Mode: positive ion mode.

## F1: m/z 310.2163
strong (>30%): 126.1281 [C8H16N+] 310.2173 [C21H28NO+ (precursor)]
medium (5-30%): 84.0815 [C5H10N+ tetrahydropyridinium (piperidine type)] 85.0291 85.0893 86.0971 [C5H12N+] 91.0549 [C7H7+ benzyl/tropylium] 103.0759
weak (<5%): 59.0500 [C3H7O+] 60.0817 69.0706 79.0550 93.0705 107.0497 [C7H7O+] 119.0860 [C9H11+] 121.1016 127.1316 131.0860 147.0807 251.1285
What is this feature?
C21H27NO, seen as [M+H]+; assigned to Benproperine, CC(COc1ccccc1Cc1ccccc1)N1CCCCC1. RT 111 s.
Structure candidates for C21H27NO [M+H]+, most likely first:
Benproperine, CC(COc1ccccc1Cc1ccccc1)N1CCCCC1: 0.99
other: 0.01

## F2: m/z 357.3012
strong (>30%): 55.0552 [C4H7+] 57.0708 [C4H9+] 59.0501 [C3H7O+] 67.0550 [C5H7+] 69.0707 [C5H9+] 71.0864 [C5H11+] 81.0707 [C6H9+] 83.0862 [C6H11+] 93.0705 [C7H9+] 95.0862 [C7H11+] 97.1019 [C7H13+] 103.0760 [C5H11O2+] 104.0793 109.1017 [C8H13+] 121.1016 [C9H13+] 135.1170 [C10H15+] 203.0473 247.2423 [C18H31+] 259.1096 265.2530 [C18H33O+ (C3H8O3 lost)] 339.2897 [C21H39O3+ (H2O lost)] 357.2966
medium (5-30%): 57.0344 [C3H5O+] 85.1023 [C6H13+] 87.0451 [C4H7O2+] 97.0658 [C6H9O+] 99.0809 [C6H11O+] 105.0801 107.0860 [C8H11+] 111.1174 [C8H15+] 123.1175 [C9H15+] 149.1334 [C11H17+] 204.0511 260.1130 300.2618 315.1726
Which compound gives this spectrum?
Ion C21H41O4+; neutral C21H40O4, RDBE 2; structure open. RT 180 s.

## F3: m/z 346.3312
strong (>30%): 298.3107 [C19H40NO+ (CH4O2 lost)] 346.3314 [C20H44NO3+ (precursor)]
medium (5-30%): 59.0612 74.0608 [C3H8NO+] 88.0764 [C4H10NO+]
weak (<5%): 54.0190 56.0505 [C3H6N+] 57.0707 [C4H9+] 71.0864 [C5H11+] 91.9290 118.0866 [C5H12NO2+] 122.0811 [C4H12NO3+] 296.9115 311.7943 314.2224
Annotation?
The ion is C20H44NO3+. RT 256 s.

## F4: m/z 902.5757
strong (>30%): 184.0737 [C5H15NO4P+] 625.5223
medium (5-30%): 67.0551 [C5H7+] 69.0709 [C5H9+] 76.9088 81.0707 [C6H9+] 83.0862 [C6H11+] 84.0948 86.0971 [C5H12N+] 91.0551 [C7H7+] 91.9334 93.0705 [C7H9+] 95.0796 95.0861 [C7H11+] 105.0703 [C8H9+] 109.1018 [C8H13+] 121.1019 [C9H13+] 133.1021 [C10H13+] 135.1177 [C10H15+] 153.1508 194.8190 223.2538 258.7678 282.0069 286.9899 338.9057 339.2892 [C21H39O3+] 480.3862 485.4004 [C32H53O3+] 626.5224
Annotation?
Level 4: C47H85NO13P+. RT 631 s.

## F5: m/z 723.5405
strong (>30%): 86.0970 [C5H12N+] 88.1127 [C5H14N+] 146.9821 540.4766 664.4655 [C36H68NNaO6P+ (C3H9N lost)] 723.5419 [C39H77N2NaO6P+ (precursor)]
medium (5-30%): 91.9330 141.9255 160.1675 184.0734 385.1787 541.4829 627.6508 698.9675
weak (<5%): 51.9238
Annotation?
Likely formula C39H77N2O6P ([M+Na]+, ion C39H77N2NaO6P+). Class: Sphingolipids. RT 681 s.

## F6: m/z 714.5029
strong (>30%): 184.0737 [C5H15NO4P+] 573.4885 [C37H65O4+]
medium (5-30%): 57.0708 [C4H9+] 67.0551 [C5H7+] 69.0708 [C5H9+] 71.0865 [C5H11+] 73.0292 [C3H5O2+] 79.0550 [C6H7+] 81.0706 [C6H9+] 83.0863 [C6H11+] 85.1020 [C6H13+] 86.0972 [C5H12N+] 91.9335 93.0706 [C7H9+] 95.0863 [C7H11+] 107.0862 [C8H11+] 109.1016 [C8H13+] 121.1015 [C9H13+] 123.1168 [C9H15+] 125.0000 [C2H6O4P+] 574.4904
weak (<5%): 59.0612 60.0816 91.0550 91.9273 97.1019 105.0701 119.0857 131.0852 133.1014 161.1342 239.2368 391.8226
Best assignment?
The ion is C39H73NO8P+. Class: Glycerophospholipids. RT 733 s.

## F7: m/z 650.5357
strong (>30%): 57.0708 [C4H9+] 81.0707 [C6H9+] 95.0861 [C7H11+] 127.1121 [C8H15O+] 355.2850 [C21H39O4+] 461.3630 [C29H49O4+] 489.3937 [C31H53O4+]
medium (5-30%): 59.0613 67.0551 [C5H7+] 69.0707 [C5H9+] 71.0863 [C5H11+] 85.1019 [C6H13+] 91.9283 91.9342 93.0706 [C7H9+] 109.1020 [C8H13+] 121.1017 [C9H13+] 155.1433 [C10H19O+] 261.2214 [C18H29O+] 327.2524 [C19H35O4+] 331.3366 [C24H43+] 356.2885 462.3669 490.3987
weak (<5%): 55.0095 65.0683 79.0550 [C6H7+] 149.1337 [C11H17+] 161.8220 172.1783 425.3232 463.5014 535.2214
Annotation?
triacylglycerol; TG 36:3; C39H68O6; [M+NH4]+. RT 800 s.

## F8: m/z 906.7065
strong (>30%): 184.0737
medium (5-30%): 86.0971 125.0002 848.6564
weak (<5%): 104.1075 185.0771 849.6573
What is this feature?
No confident match or formula. RT 812 s.

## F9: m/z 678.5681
strong (>30%): 57.0707 [C4H9+] 71.0863 [C5H11+] 81.0707 [C6H9+] 91.9307 95.0862 [C7H11+] 155.1432 [C10H19O+] 383.3153 [C23H43O4+] 489.3951 [C31H53O4+]
medium (5-30%): 50.0185 59.0613 67.0552 [C5H7+] 79.0548 [C6H7+] 85.1017 [C6H13+] 88.1128 93.0705 [C7H9+] 106.0585 107.0859 [C8H11+] 109.1015 [C8H13+] 121.1018 [C9H13+] 184.0720 194.8409 279.9842 343.0575 355.2853 [C21H39O4+] 384.3207 490.3937 [C30H52NO4+] 543.1318 623.8276
weak (<5%): 57.9264
Which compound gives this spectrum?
The ion is C41H76NO6+. Class: Glycerolipids. RT 832 s.

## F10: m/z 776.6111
strong (>30%): 184.0737 [C5H15NO4P+]
medium (5-30%): 86.0972 [C5H12N+] 125.0003 [C2H6O4P+] 185.0773 186.0782
weak (<5%): 59.0612 60.0817 87.1006 776.6191 [C43H87NO8P+ (precursor)]
Best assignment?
Lipid PC 35:0 (C43H86NO8P, [M+H]+); chains and positions are not fixed. RT 832 s.

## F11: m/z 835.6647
strong (>30%): 59.0613 [C2H7N2+] 184.0736
medium (5-30%): 67.0551 [C5H7+] 69.0707 [C5H9+] 71.0864 [C5H11+] 81.0706 [C6H9+] 83.0863 [C6H11+] 86.0971 [C5H12N+] 88.1128 [C5H14N+] 91.9320 93.0704 [C7H9+] 95.0862 [C7H11+] 97.1018 [C7H13+] 105.0704 [C8H9+] 107.0860 [C8H11+] 109.1018 [C8H13+] 145.1014 [C11H13+] 146.9819 147.1170 [C11H15+] 159.1171 [C12H15+] 367.3364 368.3398 385.3456 399.3626 400.3651 403.3133 405.3112 652.6002 835.6722 [C47H93N2NaO6P+ (precursor)]
weak (<5%): 85.1019 111.1170 [C8H15+] 121.1015 [C9H13+] 133.1015 [C10H13+] 173.1327 [C13H17+] 241.1946 277.2173
What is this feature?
Lipid SM 42:2;O2 (C47H93N2O6P, [M+Na]+); chains and positions are not fixed. This ion alone may not settle the call. RT 922 s.

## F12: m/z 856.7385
strong (>30%): 67.0551 [C5H7+] 69.0708 [C5H9+] 79.0549 [C6H7+] 81.0706 [C6H9+] 93.0705 [C7H9+] 95.0861 [C7H11+] 107.0861 [C8H11+] 109.1016 [C8H13+] 121.1017 [C9H13+] 559.4726 [C36H63O4+] 561.4867 [C36H65O4+] 597.4862 [C39H65O4+] 599.5022 [C39H67O4+]
medium (5-30%): 71.0862 [C5H11+] 83.0861 [C6H11+] 85.1019 [C6H13+] 91.0548 [C7H7+] 97.0654 [C6H9O+] 97.1020 [C7H13+] 105.0705 [C8H9+] 119.0859 [C9H11+] 123.1171 [C9H15+] 133.1016 [C10H13+] 135.1169 [C10H15+] 147.1173 [C11H15+] 149.1326 [C11H17+] 161.1327 [C12H17+] 163.1481 [C12H19+] 184.0734 261.2222 [C18H29O+] 263.2363 [C18H31O+] 337.2747 [C21H37O3+] 560.4774 562.4953 598.4897 600.5099
Best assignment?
[M+NH4]+ of TG 51:5, C54H94O6 (rule-based lipid annotation). RT 948 s.

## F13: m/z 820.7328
strong (>30%): 57.0708 [C4H9+] 67.0551 [C5H7+] 69.0707 [C5H9+] 71.0863 [C5H11+] 81.0706 [C6H9+] 83.0863 [C6H11+] 95.0862 [C7H11+] 97.1018 [C7H13+] 109.1017 [C8H13+] 121.1016 [C9H13+] 135.1170 [C10H15+] 521.4570 [C33H61O4+] 522.4605 547.4728 [C35H63O4+] 549.4883 [C35H65O4+] 550.4922 575.5047 [C37H67O4+] 576.5079
medium (5-30%): 59.0613 79.0549 [C6H7+] 82.0739 85.1019 [C6H13+] 93.0705 [C7H9+] 107.0861 [C8H11+] 111.1172 [C8H15+] 123.1172 [C9H15+] 137.1328 [C10H17+] 149.1328 [C11H17+] 184.0735 211.2054 [C14H27O+] 237.2225 [C16H29O+] 265.2533 [C18H33O+] 523.4709 [C33H63O4+] 548.4764 577.5210 [C37H69O4+] 603.5374 [C39H71O4+]
Best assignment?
Likely formula C51H94O6 ([M+NH4]+, ion C51H98NO6+). Class: Glycerolipids. RT 964 s.

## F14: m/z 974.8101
strong (>30%): 69.0707 [C5H9+] 79.0549 [C6H7+] 81.0706 [C6H9+] 91.0549 [C7H7+] 93.0705 [C7H9+] 95.0861 [C7H11+] 105.0704 [C8H9+] 107.0860 [C8H11+] 109.1017 [C8H13+] 119.0859 [C9H11+] 121.1015 [C9H13+] 131.0859 [C10H11+] 601.5191 [C39H69O4+] 677.5536 [C45H73O4+]
medium (5-30%): 83.0862 [C6H11+] 97.1017 [C7H13+] 117.0703 [C9H9+] 123.1169 [C9H15+] 129.0704 [C10H9+] 133.1015 [C10H13+] 135.1171 [C10H15+] 143.0860 [C11H11+] 145.1010 [C11H13+] 147.1174 [C11H15+] 149.1323 [C11H17+] 157.1016 [C12H13+] 159.1171 [C12H15+] 163.1482 [C12H19+] 171.1168 [C13H15+] 599.5042 [C39H67O4+] 602.5215 625.5204 [C41H69O4+] 627.5317 675.5403 [C45H71O4+] 957.7885 [C63H105O6+ (NH3 lost)] 974.8023
Identity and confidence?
Ion formula probably C63H108NO6+. RT 967 s.

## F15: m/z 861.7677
strong (>30%): 67.0550 [C5H7+] 69.0707 [C5H9+] 81.0706 [C6H9+] 83.0862 [C6H11+] 95.0861 [C7H11+] 109.1017 [C8H13+] 121.1016 [C9H13+] 561.4875 562.4928 563.5037 564.5082 589.5201
medium (5-30%): 71.0863 [C5H11+] 74.0972 [C4H12N+] 79.0550 [C6H7+] 82.0738 85.1018 [C6H13+] 93.0704 [C7H9+] 96.0895 97.1017 [C7H13+] 107.0861 [C8H11+] 111.1173 [C8H15+] 123.1173 [C9H15+] 135.1171 [C10H15+] 137.1326 [C10H17+] 149.1329 [C11H17+] 263.2365 265.2519 [C18H33O+] 573.4878 574.4923 575.5051 576.5084 590.5222 [C37H68NO4+] 601.5191 602.5225 [C38H68NO4+] 861.7628 [C53H101N2O6+ (precursor)]
What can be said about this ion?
Ion formula probably C53H101N2O6+. This ion alone may not settle the call. RT 975 s.

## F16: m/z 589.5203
strong (>30%): 81.0705 [C6H9+] 95.0861 [C7H11+] 589.5200 [C38H69O4+ (precursor)]
medium (5-30%): 57.0708 [C4H9+] 59.0613 67.0550 [C5H7+] 69.0707 [C5H9+] 71.0864 [C5H11+] 79.0550 [C6H7+] 83.0863 [C6H11+] 93.0707 [C7H9+] 97.1018 [C7H13+] 109.1019 [C8H13+] 121.1017 [C9H13+] 135.1173 [C10H15+]
weak (<5%): 51.9033 55.0551 [C4H7+] 75.0378 85.1020 [C6H13+] 88.1128 97.0653 [C6H9O+] 97.0721 107.0858 [C8H11+] 123.1173 [C9H15+] 149.1322 [C11H17+] 185.8485 226.1319 488.8159 587.6866
What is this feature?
The ion is C38H69O4+. Class: Glycerolipids. RT 999 s.

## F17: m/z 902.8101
strong (>30%): 67.0550 [C5H7+] 81.0706 [C6H9+] 95.0861 [C7H11+] 601.5198 [C39H69O4+] 603.5351 [C39H71O4+] 605.5510 [C39H73O4+]
medium (5-30%): 69.0707 [C5H9+] 71.0863 [C5H11+] 79.0550 [C6H7+] 83.0863 [C6H11+] 85.1019 [C6H13+] 91.9321 93.0704 [C7H9+] 97.1018 [C7H13+] 107.0861 [C8H11+] 109.1017 [C8H13+] 111.1170 [C8H15+] 121.1015 [C9H13+] 123.1172 [C9H15+] 135.1171 [C10H15+] 149.1322 [C11H17+] 263.2365 [C18H31O+] 265.2524 [C18H33O+] 602.5214 604.5385 606.5545
weak (<5%): 91.0548 105.0702 137.1328 [C10H17+] 163.1480 247.2424 [C18H31+] 339.2909 577.5179 629.5472
What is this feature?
Likely formula C57H104O6 ([M+NH4]+, ion C57H108NO6+). Class: Glycerolipids. RT 1010 s.

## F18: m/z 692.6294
strong (>30%): 369.3518 [C27H45+]
medium (5-30%): 69.0706 [C5H9+] 81.0706 [C6H9+] 83.0863 [C6H11+] 93.0706 [C7H9+] 95.0862 [C7H11+] 97.1019 [C7H13+] 105.0704 [C8H9+] 109.1017 [C8H13+] 119.0856 [C9H11+] 121.1016 [C9H13+] 123.1171 [C9H15+] 133.1014 [C10H13+] 135.1171 [C10H15+] 147.1170 [C11H15+] 149.1327 [C11H17+] 161.1326 [C12H17+] 175.1484 [C13H19+] 370.3551
weak (<5%): 57.0708 [C4H9+] 67.0551 [C5H7+] 71.0863 [C5H11+] 79.0550 107.0858 [C8H11+] 111.1174 137.1326 187.1488 189.1642 [C14H21+] 201.1649 203.1799 215.1795 [C16H23+] 217.1958 233.2259 243.2110 259.2424 [C19H31+] 287.2737
Which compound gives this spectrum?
Likely formula C47H78O2 ([M+NH4]+, ion C47H82NO2+). Class: Steroids and steroid derivatives. RT 1026 s.

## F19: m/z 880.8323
strong (>30%): 71.0863 [C5H11+] 95.0861 [C7H11+] 579.5353 [C37H71O4+] 607.5664 [C39H75O4+]
medium (5-30%): 67.0550 [C5H7+] 69.0707 [C5H9+] 81.0707 [C6H9+] 83.0863 [C6H11+] 85.1019 [C6H13+] 97.1018 [C7H13+] 109.1017 [C8H13+] 111.1171 [C8H15+] 123.1173 [C9H15+] 580.5380 608.5712
weak (<5%): 137.1331 184.0743 239.2376 [C16H31O+] 267.2692 577.5237
Best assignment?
The ion is C55H110NO6+. Class: Glycerolipids. RT 1040 s.

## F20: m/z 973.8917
strong (>30%): 88.1129 [C5H14N+] 91.9315
medium (5-30%): 69.0705 [C5H9+] 81.0706 [C6H9+] 89.1159 95.0863 [C7H11+] 196.8580 230.7846 231.8767 233.9735 603.5287 [C34H71N2O6+] 673.6147 675.6108 [C42H79N2O4+]
weak (<5%): 87.9317
Identity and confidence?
The ion is C61H117N2O6+. This ion alone may not settle the call. RT 1042 s.

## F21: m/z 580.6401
strong (>30%): 91.9319 254.2851 [C17H36N+] 282.3156 [C19H40N+] 492.5484 [C34H70N+ (C5H12O lost)] 580.6407 [C39H82NO+ (precursor)]
medium (5-30%): 50.0569 59.0613 88.1127 [C5H14N+] 508.7570 510.5577 527.5295 549.3146
Which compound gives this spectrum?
The ion is C39H82NO+. RT 1077 s.

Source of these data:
Sample origin: Homo sapiens
MS platform: Q-Exactive
Preparation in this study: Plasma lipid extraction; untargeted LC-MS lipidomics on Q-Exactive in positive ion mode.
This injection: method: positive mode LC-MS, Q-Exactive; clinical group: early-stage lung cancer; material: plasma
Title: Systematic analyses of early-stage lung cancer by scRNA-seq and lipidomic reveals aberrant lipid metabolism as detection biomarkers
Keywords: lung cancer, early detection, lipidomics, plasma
